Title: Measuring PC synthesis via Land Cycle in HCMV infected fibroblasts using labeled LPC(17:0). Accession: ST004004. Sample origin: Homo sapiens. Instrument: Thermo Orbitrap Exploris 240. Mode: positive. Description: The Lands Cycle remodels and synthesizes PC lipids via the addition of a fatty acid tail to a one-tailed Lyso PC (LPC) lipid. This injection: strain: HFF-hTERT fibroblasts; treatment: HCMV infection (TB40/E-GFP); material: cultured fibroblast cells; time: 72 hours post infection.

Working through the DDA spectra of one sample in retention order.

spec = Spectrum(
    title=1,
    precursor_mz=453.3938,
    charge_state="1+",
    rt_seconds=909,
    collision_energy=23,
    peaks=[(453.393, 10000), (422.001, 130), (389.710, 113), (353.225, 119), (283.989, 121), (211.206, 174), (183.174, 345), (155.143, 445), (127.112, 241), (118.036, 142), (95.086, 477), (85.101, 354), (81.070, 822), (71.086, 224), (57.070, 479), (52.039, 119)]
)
The ion is C28H53O4+. May be an in-source fragment.
Peaks: 57.070 = C4H9+; 71.086 = C5H11+; 81.070 = C6H9+; 85.101 = C6H13+; 95.086 = C7H11+; 127.112 = C8H15O+; 155.143 = C10H19O+; 183.174 = C12H23O+; 211.206 = C14H27O+; 453.393 = C28H53O4+ (precursor)

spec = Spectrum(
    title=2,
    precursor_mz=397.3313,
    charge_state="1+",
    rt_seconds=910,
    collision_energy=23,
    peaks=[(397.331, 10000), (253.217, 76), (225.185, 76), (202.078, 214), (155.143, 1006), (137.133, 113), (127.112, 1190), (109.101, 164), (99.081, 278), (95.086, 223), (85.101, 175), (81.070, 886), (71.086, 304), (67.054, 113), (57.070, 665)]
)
The ion is C24H45O4+. Class: Fatty Acyls. May be an in-source fragment.
Peaks: 57.070 = C4H9+; 67.054 = C5H7+; 71.086 = C5H11+; 81.070 = C6H9+; 85.101 = C6H13+; 95.086 = C7H11+; 99.081 = C6H11O+; 109.101 = C8H13+; 127.112 = C8H15O+; 137.133 = C10H17+; 155.143 = C10H19O+; 225.185 = C14H25O2+; 253.217 = C16H29O2+; 397.331 = C24H45O4+ (precursor)

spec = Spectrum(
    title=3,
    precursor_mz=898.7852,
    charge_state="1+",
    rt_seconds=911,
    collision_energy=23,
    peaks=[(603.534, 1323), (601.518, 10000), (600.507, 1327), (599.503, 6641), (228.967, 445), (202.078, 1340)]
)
Level 3: TG 54:5 | C57H100O6 | [M+NH4]+.
Peaks: 202.078 = C16H10+•; 599.503 = C39H67O4+; 601.518 = C39H69O4+; 603.534 = C39H71O4+

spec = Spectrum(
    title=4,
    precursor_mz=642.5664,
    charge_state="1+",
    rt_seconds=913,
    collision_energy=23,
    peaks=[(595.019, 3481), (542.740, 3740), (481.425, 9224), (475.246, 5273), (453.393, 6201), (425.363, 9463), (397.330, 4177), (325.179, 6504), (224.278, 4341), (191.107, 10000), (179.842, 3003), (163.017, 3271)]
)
Tentative composition C38H76NO6+.
Peaks: 191.107 = C12H15O2+; 397.330 = C24H45O4+; 425.363 = C26H49O4+; 453.393 = C28H53O4+; 481.425 = C30H57O4+

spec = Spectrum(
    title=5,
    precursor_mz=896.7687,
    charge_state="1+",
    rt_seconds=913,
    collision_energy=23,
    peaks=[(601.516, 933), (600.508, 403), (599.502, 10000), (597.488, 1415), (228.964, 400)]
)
Level 3: TG 54:6 | C57H98O6 | [M+NH4]+. Only the total of carbons and double bonds is known.
Peaks: 597.488 = C39H65O4+; 599.502 = C39H67O4+

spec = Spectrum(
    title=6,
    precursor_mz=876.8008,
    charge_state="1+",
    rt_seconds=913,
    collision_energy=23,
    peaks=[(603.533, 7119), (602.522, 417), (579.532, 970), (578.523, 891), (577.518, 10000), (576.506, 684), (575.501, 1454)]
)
Lipid: TG 52:2 (C55H102O6, [M+NH4]+).
Peaks: 575.501 = C37H67O4+; 577.518 = C37H69O4+; 603.533 = C39H71O4+

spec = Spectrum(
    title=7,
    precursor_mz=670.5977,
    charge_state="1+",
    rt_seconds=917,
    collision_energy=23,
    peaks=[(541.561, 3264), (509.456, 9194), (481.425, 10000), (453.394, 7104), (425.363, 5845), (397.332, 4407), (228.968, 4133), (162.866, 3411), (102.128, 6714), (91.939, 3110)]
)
The ion is C40H80NO6+. Class: Glycerolipids.
Peaks: 397.332 = C24H45O4+; 425.363 = C26H49O4+; 453.394 = C28H53O4+; 481.425 = C30H57O4+; 509.456 = C32H61O4+

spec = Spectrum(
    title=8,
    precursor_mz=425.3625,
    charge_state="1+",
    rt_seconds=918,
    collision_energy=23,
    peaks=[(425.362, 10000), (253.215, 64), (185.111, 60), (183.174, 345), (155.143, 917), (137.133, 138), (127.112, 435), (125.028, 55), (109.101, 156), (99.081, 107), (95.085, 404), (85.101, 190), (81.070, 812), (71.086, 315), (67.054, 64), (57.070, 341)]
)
The ion is C26H49O4+. May be an in-source fragment.
Peaks: 57.070 = C4H9+; 67.054 = C5H7+; 71.086 = C5H11+; 81.070 = C6H9+; 85.101 = C6H13+; 95.085 = C7H11+; 99.081 = C6H11O+; 109.101 = C8H13+; 127.112 = C8H15O+; 137.133 = C10H17+; 155.143 = C10H19O+; 183.174 = C12H23O+; 253.215 = C16H29O2+; 425.362 = C26H49O4+ (precursor)

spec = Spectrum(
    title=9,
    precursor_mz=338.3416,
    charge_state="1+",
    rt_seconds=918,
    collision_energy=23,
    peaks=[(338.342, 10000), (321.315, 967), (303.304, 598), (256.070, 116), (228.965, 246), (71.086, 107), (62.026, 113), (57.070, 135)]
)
The ion is C22H44NO+.
Peaks: 57.070 = C4H9+; 71.086 = C5H11+; 303.304 = C22H39+ loss of H2O + NH3; 321.315 = C22H41O+ loss of NH3; 338.342 = C22H44NO+ (precursor)

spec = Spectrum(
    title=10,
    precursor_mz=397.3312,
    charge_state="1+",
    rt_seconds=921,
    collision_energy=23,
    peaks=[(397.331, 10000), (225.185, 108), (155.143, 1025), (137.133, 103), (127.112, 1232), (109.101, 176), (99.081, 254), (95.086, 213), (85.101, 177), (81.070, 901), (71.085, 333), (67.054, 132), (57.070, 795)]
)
The ion is C24H45O4+. Class: Fatty Acyls. May be an in-source fragment.
Peaks: 57.070 = C4H9+; 67.054 = C5H7+; 71.085 = C5H11+; 81.070 = C6H9+; 85.101 = C6H13+; 95.086 = C7H11+; 99.081 = C6H11O+; 109.101 = C8H13+; 127.112 = C8H15O+; 137.133 = C10H17+; 155.143 = C10H19O+; 225.185 = C14H25O2+; 397.331 = C24H45O4+ (precursor)

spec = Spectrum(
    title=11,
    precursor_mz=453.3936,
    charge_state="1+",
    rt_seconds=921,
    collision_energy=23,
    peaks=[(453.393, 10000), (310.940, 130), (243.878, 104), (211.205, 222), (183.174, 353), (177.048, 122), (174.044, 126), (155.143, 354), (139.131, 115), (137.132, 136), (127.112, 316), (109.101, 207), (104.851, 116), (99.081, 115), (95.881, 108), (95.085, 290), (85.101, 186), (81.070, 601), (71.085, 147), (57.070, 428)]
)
The ion is C28H53O4+. May be an in-source fragment.
Peaks: 57.070 = C4H9+; 71.085 = C5H11+; 81.070 = C6H9+; 85.101 = C6H13+; 95.085 = C7H11+; 99.081 = C6H11O+; 109.101 = C8H13+; 127.112 = C8H15O+; 137.132 = C10H17+; 155.143 = C10H19O+; 183.174 = C12H23O+; 211.205 = C14H27O+; 453.393 = C28H53O4+ (precursor)

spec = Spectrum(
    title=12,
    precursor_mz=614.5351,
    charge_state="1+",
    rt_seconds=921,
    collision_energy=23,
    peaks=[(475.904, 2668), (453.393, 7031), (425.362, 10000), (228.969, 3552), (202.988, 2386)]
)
Ion C36H72NO6+, likely [M+NH4]+ of C36H68O6; structure open. Class: Glycerolipids.
Peaks: 425.362 = C26H49O4+; 453.393 = C28H53O4+

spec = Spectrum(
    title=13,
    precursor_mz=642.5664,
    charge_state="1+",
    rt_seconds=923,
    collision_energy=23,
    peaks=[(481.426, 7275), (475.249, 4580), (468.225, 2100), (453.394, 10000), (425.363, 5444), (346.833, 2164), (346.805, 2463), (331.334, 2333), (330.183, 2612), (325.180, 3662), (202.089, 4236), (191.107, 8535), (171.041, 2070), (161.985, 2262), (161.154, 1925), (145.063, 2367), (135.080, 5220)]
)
Tentative composition C38H76NO6+.
Peaks: 135.080 = C9H11O+; 161.154 = C9H21O2+; 191.107 = C12H15O2+; 425.363 = C26H49O4+; 453.394 = C28H53O4+; 481.426 = C30H57O4+

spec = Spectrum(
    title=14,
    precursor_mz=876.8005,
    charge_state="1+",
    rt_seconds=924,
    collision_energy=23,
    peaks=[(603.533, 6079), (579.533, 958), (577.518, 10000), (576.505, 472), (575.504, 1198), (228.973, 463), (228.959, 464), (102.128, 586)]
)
[M+NH4]+ of TG 52:2, C55H102O6 (rule-based lipid annotation). Only the total of carbons and double bonds is known.
Peaks: 102.128 = C6H16N+; 575.504 = C37H67O4+; 577.518 = C37H69O4+; 579.533 = C37H71O4+; 603.533 = C39H71O4+

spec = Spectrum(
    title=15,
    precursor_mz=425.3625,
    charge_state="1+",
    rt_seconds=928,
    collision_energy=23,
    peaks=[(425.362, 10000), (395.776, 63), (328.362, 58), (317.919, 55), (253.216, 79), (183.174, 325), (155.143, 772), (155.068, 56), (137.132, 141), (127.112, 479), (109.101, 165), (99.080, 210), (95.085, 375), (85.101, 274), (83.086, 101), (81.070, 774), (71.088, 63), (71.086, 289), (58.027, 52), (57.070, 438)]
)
The ion is C26H49O4+. May be an in-source fragment.
Peaks: 57.070 = C4H9+; 71.086 = C5H11+; 81.070 = C6H9+; 83.086 = C6H11+; 85.101 = C6H13+; 95.085 = C7H11+; 99.080 = C6H11O+; 109.101 = C8H13+; 127.112 = C8H15O+; 137.132 = C10H17+; 155.143 = C10H19O+; 183.174 = C12H23O+; 253.216 = C16H29O2+; 425.362 = C26H49O4+ (precursor)

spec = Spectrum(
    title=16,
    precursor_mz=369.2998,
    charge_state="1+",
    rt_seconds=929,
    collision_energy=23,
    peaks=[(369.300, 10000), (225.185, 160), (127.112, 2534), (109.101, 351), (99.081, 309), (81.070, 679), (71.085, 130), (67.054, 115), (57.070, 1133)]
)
The ion is C22H41O4+. Class: Fatty Acyls. May be an in-source fragment.
Peaks: 57.070 = C4H9+; 67.054 = C5H7+; 71.085 = C5H11+; 81.070 = C6H9+; 99.081 = C6H11O+; 109.101 = C8H13+; 127.112 = C8H15O+; 225.185 = C14H25O2+; 369.300 = C22H41O4+ (precursor)

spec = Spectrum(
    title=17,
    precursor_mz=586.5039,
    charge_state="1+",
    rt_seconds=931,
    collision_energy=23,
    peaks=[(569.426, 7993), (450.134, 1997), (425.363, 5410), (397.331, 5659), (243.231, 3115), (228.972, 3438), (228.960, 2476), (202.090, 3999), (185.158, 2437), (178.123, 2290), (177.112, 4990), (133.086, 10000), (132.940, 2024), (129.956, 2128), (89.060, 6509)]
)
The ion is C34H68NO6+. Class: Glycerolipids.
Peaks: 178.123 = C11H16NO+; 243.231 = C15H31O2+; 397.331 = C24H45O4+; 425.363 = C26H49O4+

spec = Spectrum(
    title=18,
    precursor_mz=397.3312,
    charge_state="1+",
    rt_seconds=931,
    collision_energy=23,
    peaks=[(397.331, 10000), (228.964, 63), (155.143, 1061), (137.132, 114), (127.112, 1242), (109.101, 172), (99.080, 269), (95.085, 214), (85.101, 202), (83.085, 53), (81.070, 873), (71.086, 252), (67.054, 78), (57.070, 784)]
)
The ion is C24H45O4+. May be an in-source fragment.
Peaks: 57.070 = C4H9+; 67.054 = C5H7+; 71.086 = C5H11+; 81.070 = C6H9+; 83.085 = C6H11+; 85.101 = C6H13+; 95.085 = C7H11+; 99.080 = C6H11O+; 109.101 = C8H13+; 127.112 = C8H15O+; 137.132 = C10H17+; 155.143 = C10H19O+; 397.331 = C24H45O4+ (precursor)

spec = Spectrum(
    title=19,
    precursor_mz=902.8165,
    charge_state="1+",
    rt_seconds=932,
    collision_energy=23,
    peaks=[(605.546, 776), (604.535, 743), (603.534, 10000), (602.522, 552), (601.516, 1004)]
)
Lipid: TG 54:3 (C57H104O6, [M+NH4]+). Only the total of carbons and double bonds is known.
Peaks: 603.534 = C39H71O4+

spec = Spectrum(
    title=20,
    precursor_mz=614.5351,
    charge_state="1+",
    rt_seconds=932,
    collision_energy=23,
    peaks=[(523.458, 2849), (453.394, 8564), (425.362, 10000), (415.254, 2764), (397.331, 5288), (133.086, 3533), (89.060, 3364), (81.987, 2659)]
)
The ion is C36H72NO6+. Class: Glycerolipids.
Peaks: 397.331 = C24H45O4+; 425.362 = C26H49O4+; 453.394 = C28H53O4+

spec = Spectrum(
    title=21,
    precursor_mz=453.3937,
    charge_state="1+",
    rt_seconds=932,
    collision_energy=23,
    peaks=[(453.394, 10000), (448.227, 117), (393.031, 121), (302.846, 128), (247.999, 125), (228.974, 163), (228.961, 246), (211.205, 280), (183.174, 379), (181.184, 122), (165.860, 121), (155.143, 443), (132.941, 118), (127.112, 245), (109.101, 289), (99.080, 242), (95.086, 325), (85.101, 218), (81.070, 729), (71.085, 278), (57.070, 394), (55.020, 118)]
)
The ion is C28H53O4+. May be an in-source fragment.
Peaks: 57.070 = C4H9+; 71.085 = C5H11+; 81.070 = C6H9+; 85.101 = C6H13+; 95.086 = C7H11+; 99.080 = C6H11O+; 109.101 = C8H13+; 127.112 = C8H15O+; 155.143 = C10H19O+; 183.174 = C12H23O+; 211.205 = C14H27O+; 453.394 = C28H53O4+ (precursor)

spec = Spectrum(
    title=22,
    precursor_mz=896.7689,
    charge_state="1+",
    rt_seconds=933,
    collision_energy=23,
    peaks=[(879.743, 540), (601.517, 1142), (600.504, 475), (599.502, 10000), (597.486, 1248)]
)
[M+NH4]+ of TG 54:6, C57H98O6 (rule-based lipid annotation). Sum composition; the individual chains are not resolved.
Peaks: 597.486 = C39H65O4+; 599.502 = C39H67O4+; 601.517 = C39H69O4+; 879.743 = C57H99O6+ loss of NH3

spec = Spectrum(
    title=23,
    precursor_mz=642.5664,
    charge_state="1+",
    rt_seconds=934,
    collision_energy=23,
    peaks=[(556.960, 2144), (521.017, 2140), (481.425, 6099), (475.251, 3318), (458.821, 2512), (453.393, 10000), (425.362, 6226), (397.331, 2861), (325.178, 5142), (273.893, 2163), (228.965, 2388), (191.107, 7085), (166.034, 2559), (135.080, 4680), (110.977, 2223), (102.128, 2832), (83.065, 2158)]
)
The ion is C38H76NO6+. Class: Glycerolipids.
Peaks: 135.080 = C9H11O+; 166.034 = C4H8NO6+; 191.107 = C12H15O2+; 397.331 = C24H45O4+; 425.362 = C26H49O4+; 453.393 = C28H53O4+; 481.425 = C30H57O4+

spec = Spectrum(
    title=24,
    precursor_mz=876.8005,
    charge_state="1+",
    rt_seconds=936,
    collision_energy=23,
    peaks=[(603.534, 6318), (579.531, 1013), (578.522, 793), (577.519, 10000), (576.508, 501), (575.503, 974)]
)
[M+NH4]+ of TG 52:2, C55H102O6 (rule-based lipid annotation). Only the total of carbons and double bonds is known.
Peaks: 575.503 = C37H67O4+; 577.519 = C37H69O4+; 603.534 = C39H71O4+

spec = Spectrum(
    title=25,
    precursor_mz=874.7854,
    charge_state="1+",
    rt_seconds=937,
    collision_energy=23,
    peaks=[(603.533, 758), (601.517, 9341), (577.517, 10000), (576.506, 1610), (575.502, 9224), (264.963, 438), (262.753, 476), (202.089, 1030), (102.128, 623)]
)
Level 3: TG 52:3 | C55H100O6 | [M+NH4]+. Sum composition; the individual chains are not resolved.
Peaks: 102.128 = C6H16N+; 575.502 = C37H67O4+; 601.517 = C39H69O4+; 603.533 = C39H71O4+
